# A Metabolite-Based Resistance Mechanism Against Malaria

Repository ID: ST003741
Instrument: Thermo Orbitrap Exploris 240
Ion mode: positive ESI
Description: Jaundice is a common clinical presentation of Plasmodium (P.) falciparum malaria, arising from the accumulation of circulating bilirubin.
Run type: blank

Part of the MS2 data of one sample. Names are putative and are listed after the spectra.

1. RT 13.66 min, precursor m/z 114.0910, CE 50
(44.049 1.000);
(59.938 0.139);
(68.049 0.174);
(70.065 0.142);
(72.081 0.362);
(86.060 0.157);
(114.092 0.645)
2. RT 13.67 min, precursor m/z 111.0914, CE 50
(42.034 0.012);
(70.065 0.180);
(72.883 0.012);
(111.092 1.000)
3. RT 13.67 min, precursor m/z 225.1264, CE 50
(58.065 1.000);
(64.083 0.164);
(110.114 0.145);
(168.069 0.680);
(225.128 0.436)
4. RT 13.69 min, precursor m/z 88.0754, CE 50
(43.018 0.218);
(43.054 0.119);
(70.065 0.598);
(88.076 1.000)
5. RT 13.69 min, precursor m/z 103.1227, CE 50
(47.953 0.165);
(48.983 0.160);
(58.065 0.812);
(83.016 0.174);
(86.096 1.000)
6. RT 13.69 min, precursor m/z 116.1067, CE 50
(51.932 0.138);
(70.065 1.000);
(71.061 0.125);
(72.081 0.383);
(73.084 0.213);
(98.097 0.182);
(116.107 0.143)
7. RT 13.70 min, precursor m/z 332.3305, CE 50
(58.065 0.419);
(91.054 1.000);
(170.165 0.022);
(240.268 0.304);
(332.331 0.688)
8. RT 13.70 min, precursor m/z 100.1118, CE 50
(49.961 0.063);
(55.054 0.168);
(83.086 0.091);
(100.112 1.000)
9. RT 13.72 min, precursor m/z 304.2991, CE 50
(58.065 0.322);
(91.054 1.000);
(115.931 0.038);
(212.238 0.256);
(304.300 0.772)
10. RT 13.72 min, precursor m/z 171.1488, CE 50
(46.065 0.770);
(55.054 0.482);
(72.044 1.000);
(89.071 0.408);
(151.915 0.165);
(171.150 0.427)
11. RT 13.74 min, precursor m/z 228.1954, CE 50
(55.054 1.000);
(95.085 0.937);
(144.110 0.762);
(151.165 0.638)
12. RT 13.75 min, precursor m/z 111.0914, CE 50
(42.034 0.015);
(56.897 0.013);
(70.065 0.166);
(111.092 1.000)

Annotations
1 (114.0910): Ion formula C6H12NO+; adduct and structure open.
Fragment ions: 44.049 = C2H6N+ loss of C4H6O; 68.049 = C4H6N+ loss of C2H6O; 70.065 = C4H8N+ loss of C2H4O; 72.081 = C4H10N+ loss of C2H2O; 86.060 = C4H8NO+ loss of C2H4; 114.092 = C6H12NO+ (precursor)
2 (111.0914): Ion formula C6H11N2+; adduct and structure open.
Fragment ions: 42.034 = C2H4N+ loss of C4H7N; 70.065 = C4H8N+ loss of C2H3N; 111.092 = C6H11N2+ (precursor)
3 (225.1264): Ion formula C8H21N2O3S+; adduct and structure open.
Fragment ions: 58.065 = C3H8N+ loss of C5H13NO3S; 168.069 = C5H14NO3S+ loss of C3H7N; 225.128 = C8H21N2O3S+ (precursor)
4 (88.0754): Likely formula C4H9NO ([M+H]+, ion C4H10NO+).
Fragment ions: 43.018 = C2H3O+ loss of C2H7N; 43.054 = C3H7+ loss of CH3NO; 70.065 = C4H8N+ loss of H2O; 88.076 = C4H10NO+ (precursor)
Possible structures for C4H9NO [M+H]+ (probability): 3-aminobutan-2-one, CC(=O)C(C)N: 19%; something else: 81%
5 (103.1227): Likely formula C5H14N2 ([M+H]+, ion C5H15N2+). Likely class: Organonitrogen compounds.
Fragment ions: 58.065 = C3H8N+ loss of C2H7N; 86.096 = C5H12N+ loss of NH3
Possible structures for C5H14N2 [M+H]+ (probability): Dimethylaminopropylamine, CN(C)CCCN: 16%; N'-ethylpropane-1,3-diamine, CCNCCCN: 5%; something else: 79%
6 (116.1067): Ion formula C6H14NO+; adduct and structure open.
Fragment ions: 70.065 = C4H8N+ loss of C2H6O; 72.081 = C4H10N+ loss of C2H4O; 98.097 = C6H12N+ loss of H2O; 116.107 = C6H14NO+ (precursor)
7 (332.3305): Ion formula C23H42N+; adduct and structure open. Likely class: Benzene and substituted derivatives.
Fragment ions: 58.065 = C3H8N+; 91.054 = C7H7+; 240.268 = C16H34N+ loss of C7H8; 332.331 = C23H42N+ (precursor)
8 (100.1118): Ion formula C6H14N+; adduct and structure open.
Fragment ions: 55.054 = C4H7+ loss of C2H7N; 83.086 = C6H11+ loss of NH3; 100.112 = C6H14N+ (precursor)
9 (304.2991): [M]+ of C21H38N: Benzododecinium, CCCCCCCCCCCC[N+](C)(C)Cc1ccccc1, or an isomer much like it. Likely class: Benzene and substituted derivatives.
Fragment ions: 58.065 = C3H8N+; 91.054 = C7H7+; 212.238 = C14H30N+ loss of C7H8; 304.300 = C21H38N+ (precursor)
Possible structures for C21H38N [M]+ (probability): Benzododecinium, CCCCCCCCCCCC[N+](C)(C)Cc1ccccc1: 97%; something else: 3%
10 (171.1488): Likely formula C9H18N2O ([M+H]+, ion C9H19N2O+). Likely class: Organic carbonic acids and derivatives.
Fragment ions: 46.065 = C2H8N+ loss of C7H11NO; 55.054 = C4H7+ loss of C5H12N2O; 72.044 = C3H6NO+ loss of C6H13N; 89.071 = C3H9N2O+ loss of C6H10; 171.150 = C9H19N2O+ (precursor)
Possible structures for C9H18N2O [M+H]+ (probability): 3-Cyclohexyl-1,1-dimethylurea, CN(C)C(=O)NC1CCCCC1: 31%; something else: 69%
11 (228.1954): Ion formula C13H26NO2+; adduct and structure open.
Fragment ions: 55.054 = C4H7+ loss of C9H19NO2; 95.085 = C7H11+ loss of C6H15NO2
12 (111.0914): Ion formula C6H11N2+; adduct and structure open.
Fragment ions: 42.034 = C2H4N+ loss of C4H7N; 70.065 = C4H8N+ loss of C2H3N; 111.092 = C6H11N2+ (precursor)
